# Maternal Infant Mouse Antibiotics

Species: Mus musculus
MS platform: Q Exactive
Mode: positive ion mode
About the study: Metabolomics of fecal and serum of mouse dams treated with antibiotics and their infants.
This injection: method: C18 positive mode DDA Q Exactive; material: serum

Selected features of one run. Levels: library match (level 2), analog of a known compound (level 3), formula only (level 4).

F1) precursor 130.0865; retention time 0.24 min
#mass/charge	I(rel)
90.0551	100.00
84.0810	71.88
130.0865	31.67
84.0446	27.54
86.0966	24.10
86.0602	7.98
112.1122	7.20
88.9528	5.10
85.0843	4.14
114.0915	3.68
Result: Composition C6H12NO2+; not identified further. Likely class: Carboxylic acids and derivatives.
Fragment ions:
84.0446: C4H6NO+ loss of C2H6O
84.0810: C5H10N+ loss of CH2O2
86.0602: C4H8NO+ loss of C2H4O
86.0966: C5H12N+ loss of CO2
90.0551: C3H8NO2+ loss of C3H4
130.0865: C6H12NO2+ (precursor)

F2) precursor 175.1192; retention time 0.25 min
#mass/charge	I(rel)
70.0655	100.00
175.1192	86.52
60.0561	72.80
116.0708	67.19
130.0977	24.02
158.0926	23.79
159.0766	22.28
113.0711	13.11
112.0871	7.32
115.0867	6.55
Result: [M+H]+, C6H14N4O2, C(CCNC(=N)N)C(N)C(=O)O, Arginine [level 2].
Fragment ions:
70.0655: C4H8N+ loss of C2H7N3O2
112.0871: C5H10N3+ loss of CH5NO2
113.0711: C5H9N2O+ loss of CH6N2O
115.0867: C5H11N2O+ loss of CH4N2O
116.0708: C5H10NO2+ loss of CH5N3
130.0977: C5H12N3O+ loss of CH3NO
158.0926: C6H12N3O2+ loss of NH3
175.1192: C6H15N4O2+ (precursor)

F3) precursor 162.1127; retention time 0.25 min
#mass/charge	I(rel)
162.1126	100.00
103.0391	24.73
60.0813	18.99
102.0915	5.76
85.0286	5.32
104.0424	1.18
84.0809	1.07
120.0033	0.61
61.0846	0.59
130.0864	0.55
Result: Composition C7H16NO3+; not identified further.
Fragment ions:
60.0813: C3H10N+ loss of C4H6O3
84.0809: C5H10N+ loss of C2H6O3
85.0286: C4H5O2+ loss of C3H11NO
102.0915: C5H12NO+ loss of C2H4O2
103.0391: C4H7O3+ loss of C3H9N
162.1126: C7H16NO3+ (precursor)

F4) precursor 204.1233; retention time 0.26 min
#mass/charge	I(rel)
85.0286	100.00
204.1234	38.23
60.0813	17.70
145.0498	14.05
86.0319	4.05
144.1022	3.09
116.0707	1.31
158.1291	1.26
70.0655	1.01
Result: [M]+ of Acetylcarnitine (C9H18NO4); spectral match. CC(=O)OC(CC(=O)O)C[N+](C)(C)C Shorthand CAR 2:0.
Fragment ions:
60.0813: C3H10N+ protonated trimethylamine
85.0286: C4H5O2+ acylcarnitine marker
144.1022: C7H14NO2+ loss of C2H4O2
145.0498: C6H9O4+ loss of C3H9N
204.1234: C9H18NO4+ (precursor)

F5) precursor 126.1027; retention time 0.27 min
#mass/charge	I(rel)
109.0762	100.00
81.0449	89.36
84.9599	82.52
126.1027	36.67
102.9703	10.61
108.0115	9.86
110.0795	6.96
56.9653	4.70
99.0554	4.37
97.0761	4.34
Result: Likely formula C6H11N3 ([M+H]+, ion C6H12N3+).
Fragment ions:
81.0449: C4H5N2+ loss of C2H7N
97.0761: C5H9N2+ loss of CH3N
109.0762: C6H9N2+ loss of NH3
126.1027: C6H12N3+ (precursor)

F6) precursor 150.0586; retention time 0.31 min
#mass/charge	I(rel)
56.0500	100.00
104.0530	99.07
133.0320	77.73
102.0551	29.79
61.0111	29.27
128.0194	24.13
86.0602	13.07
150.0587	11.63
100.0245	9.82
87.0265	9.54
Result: Putatively Methionine (C5H11NO2S, [M+H]+): CSCCC(N)C(=O)O.
Fragment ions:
56.0500: C3H6N+ loss of C2H6O2S
61.0111: C2H5S+ loss of C3H7NO2
87.0265: C4H7S+ loss of CH5NO2
102.0551: C4H8NO2+ loss of CH4S
104.0530: C4H10NS+ loss of CH2O2
133.0320: C5H9O2S+ loss of NH3
150.0587: C5H12NO2S+ (precursor)

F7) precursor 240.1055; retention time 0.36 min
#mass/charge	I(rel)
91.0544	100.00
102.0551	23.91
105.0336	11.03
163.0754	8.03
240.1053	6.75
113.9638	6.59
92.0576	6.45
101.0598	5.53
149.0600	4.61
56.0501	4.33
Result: Likely formula C12H17NO2S ([M+H]+, ion C12H18NO2S+).
Fragment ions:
56.0501: C3H6N+ loss of C9H12O2S
91.0544: C7H7+ loss of C5H11NO2S
101.0598: C5H9O2+ loss of C7H9NS
102.0551: C4H8NO2+ loss of C8H10S
105.0336: C7H5O+ loss of C5H13NOS
113.9638: C3NO2S+ loss of C9H18
149.0600: C9H9O2+ loss of C3H9NS
163.0754: C10H11O2+ loss of C2H7NS
240.1053: C12H18NO2S+ (precursor)

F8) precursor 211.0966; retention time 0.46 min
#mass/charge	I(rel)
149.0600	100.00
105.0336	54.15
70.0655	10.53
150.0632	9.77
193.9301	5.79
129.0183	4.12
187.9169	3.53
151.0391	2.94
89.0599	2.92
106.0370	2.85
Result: No annotation.

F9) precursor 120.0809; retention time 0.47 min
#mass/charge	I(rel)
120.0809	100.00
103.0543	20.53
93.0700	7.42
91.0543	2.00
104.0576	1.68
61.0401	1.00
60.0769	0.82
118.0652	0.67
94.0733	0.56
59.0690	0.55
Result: Composition C8H10N+; not identified further.
Fragment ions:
91.0543: C7H7+ loss of CH3N
93.0700: C7H9+ loss of HCN
103.0543: C8H7+ loss of NH3
120.0809: C8H10N+ (precursor)

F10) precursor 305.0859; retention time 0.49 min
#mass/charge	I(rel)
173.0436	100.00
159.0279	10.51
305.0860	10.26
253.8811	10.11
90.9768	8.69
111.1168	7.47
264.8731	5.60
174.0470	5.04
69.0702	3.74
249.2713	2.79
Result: Composition C11H14N4NaO5+; not identified further. This ion alone may not settle the call.
Fragment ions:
159.0279: C5H4N4NaO+ loss of C6H10O4
173.0436: C6H6N4NaO+ loss of C5H8O4
305.0860: C11H14N4NaO5+ (precursor)

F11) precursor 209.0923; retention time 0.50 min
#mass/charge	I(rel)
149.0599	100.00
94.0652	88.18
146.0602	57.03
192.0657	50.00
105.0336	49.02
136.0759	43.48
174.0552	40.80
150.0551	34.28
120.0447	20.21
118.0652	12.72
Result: Kynurenine, Nc1ccccc1C(=O)CC(N)C(=O)O; C10H12N2O3, [M+H]+. No standard was run.
Fragment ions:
94.0652: C6H8N+ loss of C4H5NO3
105.0336: C7H5O+ benzoyl
118.0652: C8H8N+ loss of C2H5NO3
120.0447: C7H6NO+ loss of C3H7NO2
136.0759: C8H10NO+ loss of C2H3NO2
146.0602: C9H8NO+ loss of CH5NO2
149.0599: C9H9O2+ loss of CH4N2O
150.0551: C8H8NO2+ loss of C2H5NO
174.0552: C10H8NO2+ loss of H2O + NH3
192.0657: C10H10NO3+ loss of NH3
Possible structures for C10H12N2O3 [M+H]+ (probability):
0.92 Kynurenine, Nc1ccccc1C(=O)CC(N)C(=O)O
0.08 something else

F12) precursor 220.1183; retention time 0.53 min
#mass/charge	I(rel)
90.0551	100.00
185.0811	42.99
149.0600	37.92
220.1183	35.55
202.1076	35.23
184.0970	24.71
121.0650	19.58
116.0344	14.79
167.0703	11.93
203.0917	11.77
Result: Composition C9H18NO5+; not identified further.
Fragment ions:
90.0551: C3H8NO2+ loss of C6H10O3
116.0344: C4H6NO3+ loss of C5H12O2
121.0650: C8H9O+ loss of CH9NO4
149.0600: C9H9O2+ loss of H9NO3
167.0703: C9H11O3+ loss of 2 H2O + NH3
184.0970: C9H14NO3+ loss of 2 H2O
185.0811: C9H13O4+ loss of H2O + NH3
202.1076: C9H16NO4+ loss of H2O
203.0917: C9H15O5+ loss of NH3
220.1183: C9H18NO5+ (precursor)
